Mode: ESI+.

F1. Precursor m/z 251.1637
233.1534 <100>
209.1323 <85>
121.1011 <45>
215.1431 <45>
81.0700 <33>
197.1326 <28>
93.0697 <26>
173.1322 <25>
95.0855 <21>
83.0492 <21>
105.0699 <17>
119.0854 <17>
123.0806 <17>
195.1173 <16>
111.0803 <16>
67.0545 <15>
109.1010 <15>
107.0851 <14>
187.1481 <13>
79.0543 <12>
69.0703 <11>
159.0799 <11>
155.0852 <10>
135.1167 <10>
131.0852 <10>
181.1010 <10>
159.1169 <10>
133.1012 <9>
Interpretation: Likely formula C15H22O3 ([M+H]+, ion C15H23O3+). (p = 0.92). Observed at 299 s.
Peak formulas, by exact mass: 67.0545 C5H7+ loss of C10H16O3; 69.0703 C5H9+ loss of C10H14O3; 79.0543 C6H7+ loss of C9H16O3; 81.0700 C6H9+ loss of C9H14O3; 83.0492 C5H7O+ loss of C10H16O2; 93.0697 C7H9+ loss of C8H14O3; 95.0855 C7H11+ loss of C8H12O3; 105.0699 C8H9+ loss of C7H14O3; 107.0851 C8H11+ loss of C7H12O3; 109.1010 C8H13+ loss of C7H10O3; 111.0803 C7H11O+ loss of C8H12O2; 119.0854 C9H11+ loss of C6H12O3; 121.1011 C9H13+ loss of C6H10O3; 123.0806 C8H11O+ loss of C7H12O2; 131.0852 C10H11+ loss of C5H12O3; 133.1012 C10H13+ loss of C5H10O3; 135.1167 C10H15+ loss of C5H8O3; 155.0852 C12H11+ loss of C3H12O3; 159.1169 C12H15+ loss of C3H8O3; 173.1322 C13H17+ loss of C2H6O3; 181.1010 C14H13+ loss of CH10O3; 187.1481 C14H19+ loss of CH2O2 + H2O; 197.1326 C15H17+ loss of 3 H2O; 215.1431 C15H19O+ loss of 2 H2O; 233.1534 C15H21O2+ loss of H2O

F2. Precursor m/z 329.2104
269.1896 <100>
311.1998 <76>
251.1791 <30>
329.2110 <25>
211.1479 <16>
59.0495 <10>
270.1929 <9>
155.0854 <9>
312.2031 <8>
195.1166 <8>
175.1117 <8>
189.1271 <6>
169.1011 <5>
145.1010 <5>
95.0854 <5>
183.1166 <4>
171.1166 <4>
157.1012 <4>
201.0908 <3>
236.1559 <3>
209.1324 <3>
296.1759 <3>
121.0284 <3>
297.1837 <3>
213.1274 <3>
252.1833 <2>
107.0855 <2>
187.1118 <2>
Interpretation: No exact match. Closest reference: 9-hydroxy-7-(2-hydroxypropan-2-yl)-1,4a-dimethyl-2,3,4,9,10,10a-hexahydrophenanthrene-1-carboxylic acid, CC(C)(O)c1ccc2c(c1)C(O)CC1C(C)(C(=O)O)CCCC21C ([M+H-H2O]+ 315.1955), shifted by +14.0157 (+CH2). (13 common, 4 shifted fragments) That gives C21H29O3+. Suggests one more CH2 (methylated form or homolog). Treat the relationship as a lead only. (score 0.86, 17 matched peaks). Observed at 306 s.
Peak formulas, by exact mass: 59.0495 C3H7O+; 95.0854 C7H11+; 145.1010 C11H13+ loss of C10H16O3; 155.0854 C12H11+ loss of C9H18O3; 157.1012 C12H13+ loss of C9H16O3; 169.1011 C13H13+ loss of C8H16O3; 171.1166 C13H15+ loss of C8H14O3; 175.1117 C12H15O+ loss of C9H14O2; 183.1166 C14H15+ loss of C7H14O3; 189.1271 C13H17O+ loss of C8H12O2; 195.1166 C15H15+ loss of C6H14O3; 209.1324 C16H17+ loss of C5H12O3; 211.1479 C16H19+ loss of C5H10O3; 251.1791 C19H23+ loss of C2H6O3; 269.1896 C19H25O+ loss of C2H4O2; 297.1837 C20H25O2+ loss of CH4O; 311.1998 C21H27O2+ loss of H2O; 329.2110 C21H29O3+ (precursor)

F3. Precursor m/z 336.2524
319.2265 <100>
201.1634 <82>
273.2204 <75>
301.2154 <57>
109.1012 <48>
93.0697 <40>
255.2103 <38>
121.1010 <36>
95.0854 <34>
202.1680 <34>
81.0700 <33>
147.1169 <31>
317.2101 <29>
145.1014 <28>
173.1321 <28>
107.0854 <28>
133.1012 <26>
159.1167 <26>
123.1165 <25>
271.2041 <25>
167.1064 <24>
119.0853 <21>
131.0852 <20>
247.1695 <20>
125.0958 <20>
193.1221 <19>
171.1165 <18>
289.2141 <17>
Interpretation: Ion formula C20H34NO3+; adduct and structure open. (p = 1.00). Observed at 305 s.
Peak formulas, by exact mass: 81.0700 C6H9+; 93.0697 C7H9+; 95.0854 C7H11+; 107.0854 C8H11+; 109.1012 C8H13+; 119.0853 C9H11+; 121.1010 C9H13+; 123.1165 C9H15+; 125.0958 C8H13O+; 131.0852 C10H11+; 133.1012 C10H13+; 145.1014 C11H13+ loss of C9H21NO3; 147.1169 C11H15+ loss of C9H19NO3; 159.1167 C12H15+ loss of C8H19NO3; 167.1064 C10H15O2+ loss of C10H19NO; 171.1165 C13H15+ loss of C7H19NO3; 173.1321 C13H17+ loss of C7H17NO3; 193.1221 C12H17O2+ loss of C8H17NO; 201.1634 C15H21+ loss of C5H13NO3; 247.1695 C16H23O2+ loss of C4H11NO; 255.2103 C19H27+ loss of CH7NO3; 273.2204 C19H29O+ loss of CH5NO2; 301.2154 C20H29O2+ loss of H2O + NH3; 319.2265 C20H31O3+ loss of NH3

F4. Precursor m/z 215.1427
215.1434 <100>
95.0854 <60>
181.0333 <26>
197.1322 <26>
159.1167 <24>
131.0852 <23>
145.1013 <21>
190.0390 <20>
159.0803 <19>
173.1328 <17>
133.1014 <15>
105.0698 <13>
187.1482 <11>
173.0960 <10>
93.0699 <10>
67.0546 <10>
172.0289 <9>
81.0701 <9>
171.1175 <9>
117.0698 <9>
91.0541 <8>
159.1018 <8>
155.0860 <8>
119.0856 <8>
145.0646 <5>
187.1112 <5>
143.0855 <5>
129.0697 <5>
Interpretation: Ion formula C15H19O+; adduct and structure open. (p = 1.00) Co-elutes with F1, which gives this ion as a fragment: possibly formed in the source. Observed at 301 s.
Peak formulas, by exact mass: 67.0546 C5H7+ loss of C10H12O; 81.0701 C6H9+ loss of C9H10O; 91.0541 C7H7+ loss of C8H12O; 93.0699 C7H9+ loss of C8H10O; 95.0854 C7H11+ loss of C8H8O; 105.0698 C8H9+ loss of C7H10O; 117.0698 C9H9+ loss of C6H10O; 119.0856 C9H11+ loss of C6H8O; 129.0697 C10H9+ loss of C5H10O; 131.0852 C10H11+ loss of C5H8O; 133.1014 C10H13+ loss of C5H6O; 143.0855 C11H11+ loss of C4H8O; 145.0646 C10H9O+ loss of C5H10; 145.1013 C11H13+ loss of C4H6O; 155.0860 C12H11+ loss of C3H8O; 159.0803 C11H11O+ loss of C4H8; 159.1167 C12H15+ loss of C3H4O; 171.1175 C13H15+ loss of C2H4O; 173.0960 C12H13O+ loss of C3H6; 173.1328 C13H17+ loss of C2H2O; 187.1112 C13H15O+ loss of C2H4; 187.1482 C14H19+ loss of CO; 197.1322 C15H17+ loss of H2O; 215.1434 C15H19O+ (precursor)

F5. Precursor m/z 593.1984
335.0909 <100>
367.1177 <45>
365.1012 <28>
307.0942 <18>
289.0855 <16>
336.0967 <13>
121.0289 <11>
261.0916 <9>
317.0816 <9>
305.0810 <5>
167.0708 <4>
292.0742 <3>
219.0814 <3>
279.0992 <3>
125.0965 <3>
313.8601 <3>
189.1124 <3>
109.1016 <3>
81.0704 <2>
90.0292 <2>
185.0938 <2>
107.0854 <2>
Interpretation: No annotation. Observed at 297 s.

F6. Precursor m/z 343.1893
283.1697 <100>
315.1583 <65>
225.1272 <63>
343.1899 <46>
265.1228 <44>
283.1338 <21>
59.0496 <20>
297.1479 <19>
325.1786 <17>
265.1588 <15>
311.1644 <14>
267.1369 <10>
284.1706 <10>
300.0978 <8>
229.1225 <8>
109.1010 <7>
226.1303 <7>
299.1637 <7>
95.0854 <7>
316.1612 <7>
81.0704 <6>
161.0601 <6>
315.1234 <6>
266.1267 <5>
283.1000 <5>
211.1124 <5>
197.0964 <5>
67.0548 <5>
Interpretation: Ion formula C21H27O4+; adduct and structure open. (p = 1.00). Observed at 304 s.
Peak formulas, by exact mass: 59.0496 C3H7O+; 67.0548 C5H7+; 81.0704 C6H9+; 95.0854 C7H11+; 109.1010 C8H13+; 161.0601 C10H9O2+ loss of C11H18O2; 197.0964 C14H13O+ loss of C7H14O3; 211.1124 C15H15O+ loss of C6H12O3; 225.1272 C16H17O+ loss of C5H10O3; 229.1225 C15H17O2+ loss of C6H10O2; 265.1228 C18H17O2+ loss of C3H10O2; 265.1588 C19H21O+ loss of C2H6O3; 267.1369 C18H19O2+ loss of C3H8O2; 283.1697 C19H23O2+ loss of C2H4O2; 297.1479 C19H21O3+ loss of C2H6O; 299.1637 C19H23O3+ loss of C2H4O; 311.1644 C20H23O3+ loss of CH4O; 315.1583 C19H23O4+ loss of C2H4; 325.1786 C21H25O3+ loss of H2O; 343.1899 C21H27O4+ (precursor)

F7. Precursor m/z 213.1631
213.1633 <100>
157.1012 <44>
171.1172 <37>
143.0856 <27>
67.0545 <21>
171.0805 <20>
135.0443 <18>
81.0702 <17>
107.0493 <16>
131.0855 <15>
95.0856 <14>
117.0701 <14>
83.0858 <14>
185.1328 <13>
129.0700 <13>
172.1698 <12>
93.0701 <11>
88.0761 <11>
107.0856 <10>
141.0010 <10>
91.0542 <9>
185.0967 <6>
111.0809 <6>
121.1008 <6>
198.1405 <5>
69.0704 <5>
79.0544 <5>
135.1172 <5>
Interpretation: Ion formula C16H21+; adduct and structure open. (p = 0.98). Observed at 305 s.
Peak formulas, by exact mass: 67.0545 C5H7+ loss of C11H14; 69.0704 C5H9+ loss of C11H12; 79.0544 C6H7+ loss of C10H14; 81.0702 C6H9+ loss of C10H12; 83.0858 C6H11+ loss of C10H10; 91.0542 C7H7+ loss of C9H14; 93.0701 C7H9+ loss of C9H12; 95.0856 C7H11+ loss of C9H10; 107.0856 C8H11+ loss of C8H10; 117.0701 C9H9+ loss of C7H12; 121.1008 C9H13+ loss of C7H8; 129.0700 C10H9+ loss of C6H12; 131.0855 C10H11+ loss of C6H10; 135.1172 C10H15+ loss of C6H6; 143.0856 C11H11+ loss of C5H10; 157.1012 C12H13+ loss of C4H8; 171.1172 C13H15+ loss of C3H6; 185.1328 C14H17+ loss of C2H4; 198.1405 C15H18+•; 213.1633 C16H21+ (precursor)

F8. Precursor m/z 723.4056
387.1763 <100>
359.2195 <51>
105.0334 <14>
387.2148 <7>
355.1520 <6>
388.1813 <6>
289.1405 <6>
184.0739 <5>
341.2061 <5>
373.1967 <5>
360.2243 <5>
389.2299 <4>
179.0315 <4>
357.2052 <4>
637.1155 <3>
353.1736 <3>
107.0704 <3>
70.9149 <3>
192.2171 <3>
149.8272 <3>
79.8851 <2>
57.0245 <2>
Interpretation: No annotation. Observed at 305 s.

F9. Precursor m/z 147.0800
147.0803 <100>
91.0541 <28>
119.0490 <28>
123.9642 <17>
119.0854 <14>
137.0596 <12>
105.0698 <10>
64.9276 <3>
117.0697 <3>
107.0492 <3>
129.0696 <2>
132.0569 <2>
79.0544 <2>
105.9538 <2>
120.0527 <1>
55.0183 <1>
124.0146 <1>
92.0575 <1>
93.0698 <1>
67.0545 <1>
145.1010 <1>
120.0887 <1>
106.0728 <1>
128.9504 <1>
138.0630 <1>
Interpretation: Ion formula C10H11O+; adduct and structure open. (p = 1.00). Observed at 293 s.
Peak formulas, by exact mass: 55.0183 C3H3O+ loss of C7H8; 79.0544 C6H7+ loss of C4H4O; 91.0541 C7H7+ loss of C3H4O; 105.0698 C8H9+ loss of C2H2O; 107.0492 C7H7O+ loss of C3H4; 117.0697 C9H9+ loss of CH2O; 119.0490 C8H7O+ loss of C2H4; 119.0854 C9H11+ loss of CO; 129.0696 C10H9+ loss of H2O; 147.0803 C10H11O+ (precursor)

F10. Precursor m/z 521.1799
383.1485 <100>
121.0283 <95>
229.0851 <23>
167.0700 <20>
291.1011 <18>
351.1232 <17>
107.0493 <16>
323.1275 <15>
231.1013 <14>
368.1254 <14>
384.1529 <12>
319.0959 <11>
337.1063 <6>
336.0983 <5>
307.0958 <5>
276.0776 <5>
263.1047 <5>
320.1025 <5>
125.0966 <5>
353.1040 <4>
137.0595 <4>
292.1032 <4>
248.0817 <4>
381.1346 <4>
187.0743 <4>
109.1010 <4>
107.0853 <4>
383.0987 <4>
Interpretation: Ion formula C29H29O9+; adduct and structure open. (p = 0.93). Observed at 296 s.
Peak formulas, by exact mass: 107.0493 C7H7O+; 121.0283 C7H5O2+; 125.0966 C8H13O+; 137.0595 C8H9O2+; 167.0700 C9H11O3+; 187.0743 C12H11O2+; 229.0851 C14H13O3+; 231.1013 C14H15O3+; 291.1011 C19H15O3+; 307.0958 C19H15O4+; 319.0959 C20H15O4+; 323.1275 C20H19O4+ loss of C9H10O5; 337.1063 C20H17O5+ loss of C9H12O4; 351.1232 C21H19O5+ loss of C8H10O4; 368.1254 C21H20O6+•; 383.1485 C22H23O6+ loss of C7H6O3

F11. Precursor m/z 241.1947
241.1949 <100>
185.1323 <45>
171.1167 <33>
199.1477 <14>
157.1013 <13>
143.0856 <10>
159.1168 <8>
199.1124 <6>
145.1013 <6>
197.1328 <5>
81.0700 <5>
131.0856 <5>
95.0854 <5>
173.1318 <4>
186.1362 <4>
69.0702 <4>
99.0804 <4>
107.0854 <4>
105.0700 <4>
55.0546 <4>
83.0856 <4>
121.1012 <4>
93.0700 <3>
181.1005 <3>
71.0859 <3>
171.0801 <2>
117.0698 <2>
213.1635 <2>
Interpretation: Ion formula C18H25+; adduct and structure open. (p = 1.00). Observed at 295 s.
Peak formulas, by exact mass: 55.0546 C4H7+ loss of C14H18; 69.0702 C5H9+ loss of C13H16; 71.0859 C5H11+ loss of C13H14; 81.0700 C6H9+ loss of C12H16; 83.0856 C6H11+ loss of C12H14; 93.0700 C7H9+ loss of C11H16; 95.0854 C7H11+ loss of C11H14; 105.0700 C8H9+ loss of C10H16; 107.0854 C8H11+ loss of C10H14; 117.0698 C9H9+ loss of C9H16; 121.1012 C9H13+ loss of C9H12; 131.0856 C10H11+ loss of C8H14; 143.0856 C11H11+ loss of C7H14; 145.1013 C11H13+ loss of C7H12; 157.1013 C12H13+ loss of C6H12; 159.1168 C12H15+ loss of C6H10; 171.1167 C13H15+ loss of C5H10; 173.1318 C13H17+ loss of C5H8; 185.1323 C14H17+ loss of C4H8; 197.1328 C15H17+ loss of C3H8; 199.1477 C15H19+ loss of C3H6; 213.1635 C16H21+ loss of C2H4; 241.1949 C18H25+ (precursor)

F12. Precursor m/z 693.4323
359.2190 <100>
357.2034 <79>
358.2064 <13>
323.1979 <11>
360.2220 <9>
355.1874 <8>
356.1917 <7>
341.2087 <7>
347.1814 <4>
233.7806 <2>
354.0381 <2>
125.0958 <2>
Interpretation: Not annotated. Observed at 306 s.

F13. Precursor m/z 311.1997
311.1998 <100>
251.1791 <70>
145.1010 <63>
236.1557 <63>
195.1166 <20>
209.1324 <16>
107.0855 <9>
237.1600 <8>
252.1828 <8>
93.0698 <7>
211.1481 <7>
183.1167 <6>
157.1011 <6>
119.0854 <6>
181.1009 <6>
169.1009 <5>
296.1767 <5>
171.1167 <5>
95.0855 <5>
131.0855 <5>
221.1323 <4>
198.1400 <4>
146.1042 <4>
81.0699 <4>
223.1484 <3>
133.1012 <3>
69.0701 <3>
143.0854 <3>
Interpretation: Ion formula C21H27O2+; adduct and structure open. (p = 1.00). Observed at 306 s.
Peak formulas, by exact mass: 81.0699 C6H9+; 93.0698 C7H9+; 95.0855 C7H11+; 107.0855 C8H11+; 119.0854 C9H11+ loss of C12H16O2; 131.0855 C10H11+ loss of C11H16O2; 133.1012 C10H13+ loss of C11H14O2; 145.1010 C11H13+ loss of C10H14O2; 157.1011 C12H13+ loss of C9H14O2; 169.1009 C13H13+ loss of C8H14O2; 171.1167 C13H15+ loss of C8H12O2; 181.1009 C14H13+ loss of C7H14O2; 183.1167 C14H15+ loss of C7H12O2; 195.1166 C15H15+ loss of C6H12O2; 209.1324 C16H17+ loss of C5H10O2; 211.1481 C16H19+ loss of C5H8O2; 221.1323 C17H17+ loss of C4H10O2; 223.1484 C17H19+ loss of C4H8O2; 236.1557 C18H20+•; 251.1791 C19H23+ loss of C2H4O2; 311.1998 C21H27O2+ (precursor)
Possible structures (probability): Methyl 7,15-dihydroxydehydroabietate, COC(=O)C1(C)CCCC2(C)c3ccc(C(C)(C)O)cc3C(O)CC12 as [M+H-2H2O]+, p=20%; COC(=O)C1(C)CCCC2(C)C1=CC(O)c1cc(C(C)C)ccc12 as [M+H-H2O]+, p=17%; other, p=63%

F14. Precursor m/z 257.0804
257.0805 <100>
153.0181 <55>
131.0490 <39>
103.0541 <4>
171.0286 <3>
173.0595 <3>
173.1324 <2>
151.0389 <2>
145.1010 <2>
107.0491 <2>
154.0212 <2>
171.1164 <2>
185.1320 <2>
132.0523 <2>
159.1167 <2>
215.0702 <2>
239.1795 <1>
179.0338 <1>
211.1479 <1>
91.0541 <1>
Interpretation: [M+H]+ of Pinocembrin (C15H12O4); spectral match. c1cccc(C2CC(=O)c3c(O)cc(O)cc3O2)c1. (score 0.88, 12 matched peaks). Observed at 303 s.
Peak formulas, by exact mass: 103.0541 C8H7+ loss of C7H6O4; 107.0491 C7H7O+ loss of C8H6O3; 131.0490 C9H7O+ loss of C6H6O3; 151.0389 C8H7O3+ loss of C7H6O; 153.0181 C7H5O4+ loss of C8H8; 173.0595 C11H9O2+ loss of C4H4O2; 179.0338 C9H7O4+ (piece *C1CC(=O)c2c(O)cc(O)cc2O1); 215.0702 C13H11O3+ loss of C2H2O; 257.0805 C15H13O4+ (precursor)

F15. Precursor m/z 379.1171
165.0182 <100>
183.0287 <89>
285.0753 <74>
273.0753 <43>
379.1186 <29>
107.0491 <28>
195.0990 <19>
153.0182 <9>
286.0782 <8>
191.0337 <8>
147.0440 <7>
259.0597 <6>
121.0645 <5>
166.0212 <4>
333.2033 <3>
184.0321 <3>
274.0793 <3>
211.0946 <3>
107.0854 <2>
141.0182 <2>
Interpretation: Likely formula C22H18O6 ([M+H]+, ion C22H19O6+). (p = 1.00). Observed at 292 s.
Peak formulas, by exact mass: 107.0491 C7H7O+; 121.0645 C8H9O+; 147.0440 C9H7O2+; 153.0182 C7H5O4+; 165.0182 C8H5O4+; 183.0287 C8H7O5+ loss of C14H12O; 191.0337 C10H7O4+ loss of C12H12O2; 259.0597 C14H11O5+ loss of C8H8O; 273.0753 C15H13O5+ loss of C7H6O; 285.0753 C16H13O5+ loss of C6H6O; 379.1186 C22H19O6+ (precursor)
Possible structures for C22H18O6 [M+H]+ (probability): Phelligrin A, O=C1CC(c2ccc(O)cc2)Oc2cc(O)c(Cc3ccccc3O)c(O)c21, p=13%; O=C1CC(c2ccc(O)cc2)Oc2c(Cc3ccccc3O)c(O)cc(O)c21 (in silico), p=4%; other, p=83%

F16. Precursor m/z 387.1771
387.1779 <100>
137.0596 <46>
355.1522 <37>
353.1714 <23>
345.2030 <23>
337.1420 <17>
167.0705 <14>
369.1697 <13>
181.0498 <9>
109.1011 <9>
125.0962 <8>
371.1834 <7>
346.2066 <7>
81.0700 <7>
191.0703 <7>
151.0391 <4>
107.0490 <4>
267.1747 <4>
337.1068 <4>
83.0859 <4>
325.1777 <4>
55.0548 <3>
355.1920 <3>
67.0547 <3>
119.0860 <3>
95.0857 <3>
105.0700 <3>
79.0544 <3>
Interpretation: Likely formula C20H28O6 ([M+Na]+, ion C20H28NaO6+). (p = 0.97). Observed at 305 s.
Peak formulas, by exact mass: 55.0548 C4H7+; 67.0547 C5H7+; 79.0544 C6H7+; 81.0700 C6H9+; 83.0859 C6H11+; 95.0857 C7H11+; 105.0700 C8H9+; 107.0490 C7H7O+; 109.1011 C8H13+; 119.0860 C9H11+; 125.0962 C8H13O+; 137.0596 C8H9O2+; 151.0391 C8H7O3+; 167.0705 C9H11O3+; 181.0498 C9H9O4+; 191.0703 C11H11O3+ loss of C9H17NaO3; 267.1747 C19H23O+ loss of CH5NaO5; 325.1777 C19H26NaO3+ loss of CH2O3; 355.1522 C19H24NaO5+ loss of CH4O; 387.1779 C20H28NaO6+ (precursor)
Possible structures for C20H28O6 [M+Na]+ (probability): Uprolide h, C=C1C(=O)OC2C(=O)C(C)CCCC(C)(OO)C=CCC3(C)OC3CC12, p=30%; other, p=70%

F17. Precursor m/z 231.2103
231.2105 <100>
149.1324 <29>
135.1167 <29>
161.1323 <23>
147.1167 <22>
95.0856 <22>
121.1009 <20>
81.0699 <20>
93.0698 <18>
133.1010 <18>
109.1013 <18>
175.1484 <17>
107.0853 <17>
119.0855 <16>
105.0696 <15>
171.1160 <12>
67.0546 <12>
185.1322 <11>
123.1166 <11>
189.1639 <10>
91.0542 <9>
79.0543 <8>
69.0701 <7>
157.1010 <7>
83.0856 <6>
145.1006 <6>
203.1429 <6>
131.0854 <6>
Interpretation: Ion formula C17H27+; adduct and structure open. (p = 1.00). Observed at 293 s.
Peak formulas, by exact mass: 67.0546 C5H7+ loss of C12H20; 69.0701 C5H9+ loss of C12H18; 79.0543 C6H7+ loss of C11H20; 81.0699 C6H9+ loss of C11H18; 83.0856 C6H11+ loss of C11H16; 91.0542 C7H7+ loss of C10H20; 93.0698 C7H9+ loss of C10H18; 95.0856 C7H11+ loss of C10H16; 105.0696 C8H9+ loss of C9H18; 107.0853 C8H11+ loss of C9H16; 109.1013 C8H13+ loss of C9H14; 119.0855 C9H11+ loss of C8H16; 121.1009 C9H13+ loss of C8H14; 123.1166 C9H15+ loss of C8H12; 131.0854 C10H11+ loss of C7H16; 133.1010 C10H13+ loss of C7H14; 135.1167 C10H15+ loss of C7H12; 145.1006 C11H13+ loss of C6H14; 147.1167 C11H15+ loss of C6H12; 149.1324 C11H17+ loss of C6H10; 161.1323 C12H17+ loss of C5H10; 175.1484 C13H19+ loss of C4H8; 189.1639 C14H21+ loss of C3H6; 231.2105 C17H27+ (precursor)

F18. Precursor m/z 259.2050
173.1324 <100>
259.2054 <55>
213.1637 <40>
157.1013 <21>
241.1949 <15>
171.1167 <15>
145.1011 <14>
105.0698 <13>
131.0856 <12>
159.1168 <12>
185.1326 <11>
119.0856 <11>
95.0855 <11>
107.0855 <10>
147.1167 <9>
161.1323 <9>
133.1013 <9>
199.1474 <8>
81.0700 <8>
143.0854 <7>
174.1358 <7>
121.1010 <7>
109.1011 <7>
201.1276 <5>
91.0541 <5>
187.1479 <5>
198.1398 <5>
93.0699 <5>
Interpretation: Ion formula C18H27O+; adduct and structure open. (p = 1.00). Observed at 305 s.
Peak formulas, by exact mass: 81.0700 C6H9+ loss of C12H18O; 91.0541 C7H7+ loss of C11H20O; 93.0699 C7H9+ loss of C11H18O; 95.0855 C7H11+ loss of C11H16O; 105.0698 C8H9+ loss of C10H18O; 107.0855 C8H11+ loss of C10H16O; 109.1011 C8H13+ loss of C10H14O; 119.0856 C9H11+ loss of C9H16O; 121.1010 C9H13+ loss of C9H14O; 131.0856 C10H11+ loss of C8H16O; 133.1013 C10H13+ loss of C8H14O; 143.0854 C11H11+ loss of C7H16O; 145.1011 C11H13+ loss of C7H14O; 147.1167 C11H15+ loss of C7H12O; 157.1013 C12H13+ loss of C6H14O; 159.1168 C12H15+ loss of C6H12O; 161.1323 C12H17+ loss of C6H10O; 171.1167 C13H15+ loss of C5H12O; 173.1324 C13H17+ loss of C5H10O; 185.1326 C14H17+ loss of C4H10O; 187.1479 C14H19+ loss of C4H8O; 199.1474 C15H19+ loss of C3H8O; 201.1276 C14H17O+ loss of C4H10; 213.1637 C16H21+ loss of C2H6O; 241.1949 C18H25+ loss of H2O; 259.2054 C18H27O+ (precursor)

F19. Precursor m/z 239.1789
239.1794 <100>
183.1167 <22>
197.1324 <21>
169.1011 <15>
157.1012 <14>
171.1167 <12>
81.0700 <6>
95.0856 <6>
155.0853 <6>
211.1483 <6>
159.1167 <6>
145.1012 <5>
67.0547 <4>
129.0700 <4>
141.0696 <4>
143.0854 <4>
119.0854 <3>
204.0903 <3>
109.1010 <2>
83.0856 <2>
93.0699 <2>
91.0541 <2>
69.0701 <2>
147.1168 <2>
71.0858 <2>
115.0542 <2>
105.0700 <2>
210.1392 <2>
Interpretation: Ion formula C18H23+; adduct and structure open. (p = 0.96). Observed at 301 s.
Peak formulas, by exact mass: 67.0547 C5H7+ loss of C13H16; 69.0701 C5H9+ loss of C13H14; 71.0858 C5H11+ loss of C13H12; 81.0700 C6H9+ loss of C12H14; 83.0856 C6H11+ loss of C12H12; 91.0541 C7H7+ loss of C11H16; 93.0699 C7H9+ loss of C11H14; 95.0856 C7H11+ loss of C11H12; 105.0700 C8H9+ loss of C10H14; 109.1010 C8H13+ loss of C10H10; 115.0542 C9H7+ loss of C9H16; 119.0854 C9H11+ loss of C9H12; 129.0700 C10H9+ loss of C8H14; 141.0696 C11H9+ loss of C7H14; 143.0854 C11H11+ loss of C7H12; 145.1012 C11H13+ loss of C7H10; 147.1168 C11H15+ loss of C7H8; 155.0853 C12H11+ loss of C6H12; 157.1012 C12H13+ loss of C6H10; 159.1167 C12H15+ loss of C6H8; 169.1011 C13H13+ loss of C5H10; 171.1167 C13H15+ loss of C5H8; 183.1167 C14H15+ loss of C4H8; 197.1324 C15H17+ loss of C3H6; 211.1483 C16H19+ loss of C2H4; 239.1794 C18H23+ (precursor)

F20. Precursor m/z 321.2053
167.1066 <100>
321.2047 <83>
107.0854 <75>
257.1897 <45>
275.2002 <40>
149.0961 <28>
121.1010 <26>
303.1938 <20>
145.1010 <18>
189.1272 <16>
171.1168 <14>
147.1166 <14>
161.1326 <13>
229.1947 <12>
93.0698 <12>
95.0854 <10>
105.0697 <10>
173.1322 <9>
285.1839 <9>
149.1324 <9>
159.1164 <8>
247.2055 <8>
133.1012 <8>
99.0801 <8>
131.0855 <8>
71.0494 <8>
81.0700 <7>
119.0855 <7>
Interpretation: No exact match. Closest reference: a known compound, C=C1CCC2C(C)(C(=O)O)CCCC2(C)C1CCC(=CCO)CO ([M+H-H2O]+ 319.2268), shifted by +1.9793 (+O -CH2). 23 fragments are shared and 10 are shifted. Ion formula C19H29O4+. Treat the relationship as a lead only. Observed at 300 s.
Peak formulas, by exact mass: 81.0700 C6H9+; 93.0698 C7H9+; 95.0854 C7H11+; 105.0697 C8H9+; 107.0854 C8H11+; 119.0855 C9H11+; 121.1010 C9H13+; 131.0855 C10H11+ loss of C9H18O4; 133.1012 C10H13+ loss of C9H16O4; 145.1010 C11H13+ loss of C8H16O4; 147.1166 C11H15+ loss of C8H14O4; 149.0961 C10H13O+ loss of C9H16O3; 149.1324 C11H17+ loss of C8H12O4; 159.1164 C12H15+ loss of C7H14O4; 161.1326 C12H17+ loss of C7H12O4; 167.1066 C10H15O2+ loss of C9H14O2; 171.1168 C13H15+ loss of C6H14O4; 173.1322 C13H17+ loss of C6H12O4; 189.1272 C13H17O+ loss of C6H12O3; 229.1947 C17H25+ loss of C2H4O4; 257.1897 C18H25O+ loss of CH2O2 + H2O; 275.2002 C18H27O2+ loss of CH2O2; 285.1839 C19H25O2+ loss of 2 H2O; 321.2047 C19H29O4+ (precursor)

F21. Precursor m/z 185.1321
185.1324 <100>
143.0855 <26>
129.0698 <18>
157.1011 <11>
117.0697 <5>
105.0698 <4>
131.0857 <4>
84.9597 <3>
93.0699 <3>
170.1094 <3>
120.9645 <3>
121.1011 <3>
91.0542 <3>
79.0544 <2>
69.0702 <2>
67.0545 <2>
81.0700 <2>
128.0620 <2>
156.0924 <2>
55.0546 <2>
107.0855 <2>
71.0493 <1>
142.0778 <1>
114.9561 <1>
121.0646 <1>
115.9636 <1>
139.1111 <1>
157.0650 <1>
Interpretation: Ion formula C14H17+; adduct and structure open. (p = 1.00). Observed at 301 s.
Peak formulas, by exact mass: 55.0546 C4H7+ loss of C10H10; 67.0545 C5H7+ loss of C9H10; 69.0702 C5H9+ loss of C9H8; 79.0544 C6H7+ loss of C8H10; 81.0700 C6H9+ loss of C8H8; 91.0542 C7H7+ loss of C7H10; 93.0699 C7H9+ loss of C7H8; 105.0698 C8H9+ loss of C6H8; 107.0855 C8H11+ loss of C6H6; 117.0697 C9H9+ loss of C5H8; 121.1011 C9H13+ loss of C5H4; 129.0698 C10H9+ loss of C4H8; 131.0857 C10H11+ loss of C4H6; 143.0855 C11H11+ loss of C3H6; 157.1011 C12H13+ loss of C2H4; 170.1094 C13H14+•; 185.1324 C14H17+ (precursor)

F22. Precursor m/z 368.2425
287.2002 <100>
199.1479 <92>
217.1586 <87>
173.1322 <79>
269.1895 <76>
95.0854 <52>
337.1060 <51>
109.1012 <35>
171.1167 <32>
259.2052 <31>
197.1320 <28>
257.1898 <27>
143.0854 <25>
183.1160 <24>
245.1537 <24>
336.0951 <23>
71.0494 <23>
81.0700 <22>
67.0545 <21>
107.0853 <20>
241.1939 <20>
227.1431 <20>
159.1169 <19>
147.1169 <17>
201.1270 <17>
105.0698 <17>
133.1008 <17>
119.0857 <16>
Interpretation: Likely formula C20H30O5 ([M+NH4]+, ion C20H34NO5+). (p = 0.98). Observed at 308 s.
Peak formulas, by exact mass: 67.0545 C5H7+; 71.0494 C4H7O+; 81.0700 C6H9+; 95.0854 C7H11+; 105.0698 C8H9+; 107.0853 C8H11+; 109.1012 C8H13+; 119.0857 C9H11+; 133.1008 C10H13+; 143.0854 C11H11+; 147.1169 C11H15+; 159.1169 C12H15+; 171.1167 C13H15+ loss of C7H19NO5; 173.1322 C13H17+ loss of C7H17NO5; 183.1160 C14H15+ loss of C6H19NO5; 197.1320 C15H17+ loss of C5H17NO5; 199.1479 C15H19+ loss of C5H15NO5; 201.1270 C14H17O+ loss of C6H17NO4; 217.1586 C15H21O+ loss of C5H13NO4; 257.1898 C18H25O+ loss of C2H9NO4; 259.2052 C18H27O+ loss of C2H7NO4; 269.1895 C19H25O+ loss of CH9NO4; 287.2002 C19H27O2+ loss of CH7NO3

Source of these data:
Acquired on: Q Exactive
Preparation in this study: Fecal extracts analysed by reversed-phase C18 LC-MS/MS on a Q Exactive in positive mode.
Run type: medium control
Dataset: ONR Primary - Rat - fecal
